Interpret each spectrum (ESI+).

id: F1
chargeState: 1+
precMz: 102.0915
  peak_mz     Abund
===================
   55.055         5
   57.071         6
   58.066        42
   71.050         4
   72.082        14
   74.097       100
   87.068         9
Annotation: Composition C5H12NO+; not identified further. It comes off at 622 s. Energy setting: 30.

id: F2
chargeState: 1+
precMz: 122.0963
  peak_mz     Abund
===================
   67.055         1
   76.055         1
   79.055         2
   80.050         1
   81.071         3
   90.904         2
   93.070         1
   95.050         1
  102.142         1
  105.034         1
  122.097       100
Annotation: Peaks explained: 81.071 C6H9+, 80.050 C5H6N+, 79.055 C6H7+. Composition C8H12N+; not identified further. It comes off at 623 s. Energy setting: 30.

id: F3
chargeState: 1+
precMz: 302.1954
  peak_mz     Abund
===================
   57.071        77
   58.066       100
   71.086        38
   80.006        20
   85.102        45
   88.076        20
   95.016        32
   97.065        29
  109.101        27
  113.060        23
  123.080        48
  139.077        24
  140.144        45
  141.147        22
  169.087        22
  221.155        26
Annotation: Assigned ions: 123.080 C8H11O+, 85.102 C6H13+, 71.086 C5H11+, 57.071 C4H9+. Composition C15H28NO5+; not identified further. It comes off at 624 s. Energy setting: 30.

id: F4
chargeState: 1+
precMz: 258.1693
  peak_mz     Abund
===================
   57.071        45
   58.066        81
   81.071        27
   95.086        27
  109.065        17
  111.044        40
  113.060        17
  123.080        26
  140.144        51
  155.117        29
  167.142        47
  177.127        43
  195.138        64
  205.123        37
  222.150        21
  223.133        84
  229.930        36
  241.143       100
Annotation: Fragment formulas: 241.143 C13H21O4+, 223.133 C13H19O3+, 205.123 C13H17O2+, 195.138 C12H19O2+, 111.044 C6H7O2+, 57.071 C4H9+. Composition C13H24NO4+; not identified further. It comes off at 627 s. Energy setting: 30.

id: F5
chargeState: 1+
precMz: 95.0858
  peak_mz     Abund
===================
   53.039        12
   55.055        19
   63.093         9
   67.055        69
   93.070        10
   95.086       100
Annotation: Peaks explained: 67.055 C5H7+, 55.055 C4H7+, 53.039 C4H5+. Composition C7H11+; not identified further. It comes off at 628 s. Energy setting: 30.

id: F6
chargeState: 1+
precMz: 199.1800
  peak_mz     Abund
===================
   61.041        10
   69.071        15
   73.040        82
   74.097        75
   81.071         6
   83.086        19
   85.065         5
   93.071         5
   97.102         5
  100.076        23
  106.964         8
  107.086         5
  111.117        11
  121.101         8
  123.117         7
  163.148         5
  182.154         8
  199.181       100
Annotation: Fragment formulas: 74.097 C4H12N+, 73.040 C2H5N2O+. C11H23N2O+; most likely C11H22N2O as [M+H]+. No structure assigned. It comes off at 632 s. Energy setting: 30.
Possible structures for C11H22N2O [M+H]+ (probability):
10% 3-cyclohexyl-1,1-diethylurea, CCN(CC)C(=O)NC1CCCCC1
90% something else

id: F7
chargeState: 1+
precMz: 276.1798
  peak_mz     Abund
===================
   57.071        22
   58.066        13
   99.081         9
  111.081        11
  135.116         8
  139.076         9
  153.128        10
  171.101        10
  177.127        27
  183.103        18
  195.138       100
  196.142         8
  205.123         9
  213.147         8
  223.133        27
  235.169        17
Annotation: C13H26NO5+; most likely C13H22O5 as [M+NH4]+. No structure assigned. It comes off at 635 s. Energy setting: 30.

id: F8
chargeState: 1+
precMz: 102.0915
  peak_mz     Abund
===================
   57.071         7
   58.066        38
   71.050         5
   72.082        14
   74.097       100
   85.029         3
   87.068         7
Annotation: Main product ions: 74.097 C4H12N+, 72.082 C4H10N+, 58.066 C3H8N+, 57.071 C4H9+. Composition C5H12NO+; not identified further. It comes off at 637 s. Energy setting: 30.

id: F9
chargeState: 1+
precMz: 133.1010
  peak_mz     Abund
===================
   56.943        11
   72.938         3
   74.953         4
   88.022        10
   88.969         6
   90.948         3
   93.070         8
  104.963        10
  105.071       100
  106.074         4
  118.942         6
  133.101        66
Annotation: Main product ions: 105.071 C8H9+, 93.070 C7H9+. Composition C10H13+; not identified further. It comes off at 639 s. Energy setting: 30.

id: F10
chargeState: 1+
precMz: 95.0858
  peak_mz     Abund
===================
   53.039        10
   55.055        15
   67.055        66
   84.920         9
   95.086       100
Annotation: Main product ions: 67.055 C5H7+, 55.055 C4H7+. Composition C7H11+; not identified further. It comes off at 640 s. Energy setting: 30.

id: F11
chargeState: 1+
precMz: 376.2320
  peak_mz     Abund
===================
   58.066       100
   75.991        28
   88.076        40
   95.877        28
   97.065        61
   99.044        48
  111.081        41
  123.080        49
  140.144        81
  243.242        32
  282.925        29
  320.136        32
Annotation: Fragments: 123.080 C8H11O+, 99.044 C5H7O2+, 97.065 C6H9O+. Composition C18H34NO7+; not identified further. It comes off at 641 s. Energy setting: 30.

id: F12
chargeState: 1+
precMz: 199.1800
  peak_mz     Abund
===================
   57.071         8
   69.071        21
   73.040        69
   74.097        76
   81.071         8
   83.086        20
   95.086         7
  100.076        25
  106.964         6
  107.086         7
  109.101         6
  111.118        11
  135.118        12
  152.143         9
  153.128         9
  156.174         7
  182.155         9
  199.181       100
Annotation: Fragment formulas: 135.118 C10H15+, 100.076 C5H10NO+, 83.086 C6H11+, 74.097 C4H12N+, 73.040 C2H5N2O+, 69.071 C5H9+. C11H23N2O+; most likely C11H22N2O as [M+H]+. No structure assigned. It comes off at 642 s. Energy setting: 30.
Possible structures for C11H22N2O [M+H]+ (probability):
10% 3-cyclohexyl-1,1-diethylurea, CCN(CC)C(=O)NC1CCCCC1
90% something else

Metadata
Species: Homo sapiens
Instrument: Agilent 6545 QTOF
Genotype: KDM2B knockdown (shKDM2B)
Material: breast cancer cells
Extract: 80% methanol
Strain: MDA-MB-231
Sample: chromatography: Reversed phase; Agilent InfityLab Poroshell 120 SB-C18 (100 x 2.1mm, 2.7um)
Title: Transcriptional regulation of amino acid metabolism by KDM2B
